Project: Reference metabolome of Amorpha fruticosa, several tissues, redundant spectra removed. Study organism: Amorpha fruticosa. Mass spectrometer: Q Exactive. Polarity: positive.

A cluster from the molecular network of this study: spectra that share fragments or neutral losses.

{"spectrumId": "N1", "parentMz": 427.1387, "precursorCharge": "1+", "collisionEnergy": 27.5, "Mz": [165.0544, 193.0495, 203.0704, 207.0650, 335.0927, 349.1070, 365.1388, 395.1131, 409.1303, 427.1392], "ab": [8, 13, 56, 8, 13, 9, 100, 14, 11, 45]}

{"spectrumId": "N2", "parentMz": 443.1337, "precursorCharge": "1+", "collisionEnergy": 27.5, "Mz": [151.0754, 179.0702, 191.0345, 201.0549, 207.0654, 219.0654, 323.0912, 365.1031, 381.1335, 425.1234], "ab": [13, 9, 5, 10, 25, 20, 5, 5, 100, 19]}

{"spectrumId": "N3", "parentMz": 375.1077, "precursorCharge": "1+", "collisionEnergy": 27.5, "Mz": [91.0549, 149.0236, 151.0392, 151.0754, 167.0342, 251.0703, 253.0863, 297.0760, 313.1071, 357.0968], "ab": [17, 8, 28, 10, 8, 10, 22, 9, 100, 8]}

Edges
N2 vs N1: delta m/z 15.9950, +O
N2 vs N3: delta m/z 68.0260, +C4H4O

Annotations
N1: [M+H]+ of C23H22O8. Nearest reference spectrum 11-Hydroxytephrosin, COc1cc2c(cc1OC)C1(O)C(=O)c3c(O)cc4c(c3OC1CO2)C=CC(C)(C)O4; the fit is partial, so an isomer is as likely.
N2: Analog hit: 11-Hydroxytephrosin | COc1cc2c(cc1OC)C1(O)C(=O)c3c(O)cc4c(c3OC1CO2)C=CC(C)(C)O4 | [M+H]+ | delta +15.9949 | +O. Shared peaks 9, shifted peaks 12. Formula C23H22O9, [M+H]+. Treat the relationship as a lead only.
N3: Likely formula C19H18O8 ([M+H]+, ion C19H19O8+).
